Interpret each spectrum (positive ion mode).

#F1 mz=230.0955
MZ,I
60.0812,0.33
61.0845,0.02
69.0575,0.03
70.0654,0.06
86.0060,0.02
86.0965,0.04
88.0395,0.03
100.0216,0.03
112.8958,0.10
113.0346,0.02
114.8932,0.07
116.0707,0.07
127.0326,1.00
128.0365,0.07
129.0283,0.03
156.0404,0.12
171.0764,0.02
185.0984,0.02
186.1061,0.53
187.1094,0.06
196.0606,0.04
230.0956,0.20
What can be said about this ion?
Tentative: Ergothioneine (C9H15N3O2S, [M+H]+), c1([S-])ncc(CC(C(=O)O)[N+](C)(C)C)[nH]1, or a close isomer. (Carboxylic acids and derivatives). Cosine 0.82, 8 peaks. tR 0.4 min.
Fragment ions: 60.0812: C3H10N+; 86.0060: C3H4NS+; 100.0216: C4H6NS+; 127.0326: C5H7N2S+; 186.1061: C8H16N3S+ (loss of CO2); 230.0956: precursor

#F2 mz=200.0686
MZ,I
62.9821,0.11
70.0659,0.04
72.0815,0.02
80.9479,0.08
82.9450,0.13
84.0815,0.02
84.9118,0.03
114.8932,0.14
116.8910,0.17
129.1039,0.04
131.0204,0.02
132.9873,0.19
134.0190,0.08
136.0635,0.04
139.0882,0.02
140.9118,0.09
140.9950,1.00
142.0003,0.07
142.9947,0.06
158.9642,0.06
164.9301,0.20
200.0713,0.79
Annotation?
Unknown. tR 0.3 min.

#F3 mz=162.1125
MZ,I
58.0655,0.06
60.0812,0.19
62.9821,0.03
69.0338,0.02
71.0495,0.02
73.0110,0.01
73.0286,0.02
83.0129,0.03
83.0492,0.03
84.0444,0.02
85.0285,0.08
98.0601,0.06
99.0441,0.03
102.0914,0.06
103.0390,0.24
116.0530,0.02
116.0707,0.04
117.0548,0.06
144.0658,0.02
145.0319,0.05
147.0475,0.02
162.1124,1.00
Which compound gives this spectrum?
Composition C7H16NO3+; not identified further. tR 0.5 min.
Fragment ions: 58.0655: C3H8N+; 60.0812: C3H10N+; 69.0338: C4H5O+ (loss of C3H11NO2); 71.0495: C4H7O+ (loss of C3H9NO2); 73.0286: C3H5O2+ (loss of C4H11NO); 83.0129: C4H3O2+ (loss of C3H13NO); 83.0492: C5H7O+ (loss of C2H9NO2); 84.0444: C4H6NO+ (loss of C3H10O2); 85.0285: C4H5O2+ (loss of C3H11NO); 98.0601: C5H8NO+ (loss of C2H8O2); 99.0441: C5H7O2+ (loss of C2H9NO); 102.0914: C5H12NO+ (loss of C2H4O2); 103.0390: C4H7O3+ (loss of C3H9N); 116.0707: C5H10NO2+ (loss of C2H6O); 117.0548: C5H9O3+ (loss of C2H7N); 162.1124: precursor

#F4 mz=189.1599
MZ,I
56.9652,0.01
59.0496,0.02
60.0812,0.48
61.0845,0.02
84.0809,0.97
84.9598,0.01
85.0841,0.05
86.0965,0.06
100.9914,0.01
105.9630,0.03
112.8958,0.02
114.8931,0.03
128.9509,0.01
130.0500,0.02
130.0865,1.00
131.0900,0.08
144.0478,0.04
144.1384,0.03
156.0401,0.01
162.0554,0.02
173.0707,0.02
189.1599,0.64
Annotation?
Level 2: Nepsilon,nepsilon,nepsilon-trimethyllysine | C9H20N2O2 | [M+H]+ | C(N)(CCCC[N+](C)(C)C)C(=O)[O-]. Compound class: Organic acids and derivatives > Carboxylic acids and derivatives. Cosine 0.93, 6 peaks. tR 0.5 min.
Fragment ions: 60.0812: C3H10N+ protonated trimethylamine; 84.0809: C5H10N+; 86.0965: C5H12N+; 130.0865: C6H12NO2+ (loss of C3H9N); 144.1384: C8H18NO+ (loss of CH3NO); 189.1599: precursor

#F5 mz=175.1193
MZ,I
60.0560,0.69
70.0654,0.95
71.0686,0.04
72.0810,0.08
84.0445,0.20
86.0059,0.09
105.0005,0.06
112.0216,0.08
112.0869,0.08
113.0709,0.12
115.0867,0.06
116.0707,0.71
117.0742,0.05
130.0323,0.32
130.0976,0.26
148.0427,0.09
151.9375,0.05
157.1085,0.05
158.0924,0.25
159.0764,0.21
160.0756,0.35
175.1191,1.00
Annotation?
Tentative: Arginine (C6H14N4O2, [M+H]+), N(CCCC(N)C(=O)O)C(=N)N, or a close isomer. Class: Organic acids and derivatives > Carboxylic acids and derivatives. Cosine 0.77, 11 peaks. tR 0.5 min.
Fragment ions: 70.0654: C4H8N+; 72.0810: C4H10N+; 112.0869: C5H10N3+ (loss of CH5NO2); 113.0709: C5H9N2O+ (loss of CH6N2O); 115.0867: C5H11N2O+ (loss of CH4N2O); 116.0707: C5H10NO2+ (loss of CH5N3); 130.0976: C5H12N3O+ (loss of CH3NO); 157.1085: C6H13N4O+ (loss of H2O); 158.0924: C6H12N3O2+ (loss of NH3); 175.1191: precursor

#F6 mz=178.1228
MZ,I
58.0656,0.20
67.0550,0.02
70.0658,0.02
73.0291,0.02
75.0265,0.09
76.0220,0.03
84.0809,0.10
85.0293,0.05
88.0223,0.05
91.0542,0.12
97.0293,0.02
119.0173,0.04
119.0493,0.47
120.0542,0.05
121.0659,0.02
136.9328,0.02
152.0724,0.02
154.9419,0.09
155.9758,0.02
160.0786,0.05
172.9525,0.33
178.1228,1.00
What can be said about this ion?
Composition C11H16NO+; not identified further. Likely class: Benzene and substituted derivatives. tR 0.7 min.
Fragment ions: 58.0656: C3H8N+; 67.0550: C5H7+; 70.0658: C4H8N+; 84.0809: C5H10N+ (loss of C6H6O); 91.0542: C7H7+ (loss of C4H9NO); 119.0493: C8H7O+ (loss of C3H9N); 178.1228: precursor
Chance of each structure for C11H16NO [M]+: (2-formylphenyl)methyl-trimethylazanium, C[N+](C)(C)Cc1ccccc1C=O 28%; (3-formylphenyl)methyl-trimethylazanium, C[N+](C)(C)Cc1cccc(C=O)c1 22%; trimethyl(phenacyl)azanium, C[N+](C)(C)CC(=O)c1ccccc1 10%; not listed 40%

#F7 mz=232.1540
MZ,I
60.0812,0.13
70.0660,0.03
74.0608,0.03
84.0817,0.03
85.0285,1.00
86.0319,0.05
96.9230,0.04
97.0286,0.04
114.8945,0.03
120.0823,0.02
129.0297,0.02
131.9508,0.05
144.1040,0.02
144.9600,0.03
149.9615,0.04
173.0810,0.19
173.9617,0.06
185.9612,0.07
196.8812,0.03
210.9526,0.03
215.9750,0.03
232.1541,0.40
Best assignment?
[M+H]+ of CAR 4:0, C11H21NO4 (rule-based lipid annotation). Branching and the place of the chain on the backbone are not determined. tR 0.6 min.
Fragment ions: 60.0812: C3H10N+; 85.0285: C4H5O2+; 173.0810: C8H13O4+ (loss of C3H9N); 232.1541: precursor

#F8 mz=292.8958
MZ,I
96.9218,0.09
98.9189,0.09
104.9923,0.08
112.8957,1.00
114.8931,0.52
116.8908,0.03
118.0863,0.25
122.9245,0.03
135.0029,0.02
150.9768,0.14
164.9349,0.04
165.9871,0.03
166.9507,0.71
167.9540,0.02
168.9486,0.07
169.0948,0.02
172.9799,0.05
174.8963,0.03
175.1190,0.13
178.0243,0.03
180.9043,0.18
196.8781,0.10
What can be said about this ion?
Unassigned. tR 0.4 min.

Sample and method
Species: Mus musculus
Instrument: Q-Exactive
Preparation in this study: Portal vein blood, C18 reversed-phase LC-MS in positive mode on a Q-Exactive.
Genotype: LDLR knockout
Medium: high-fat diet
Method: C18 reversed-phase, positive mode, Q-Exactive
Material: portal vein blood
Title: Mouse Blood Metabolites
Repository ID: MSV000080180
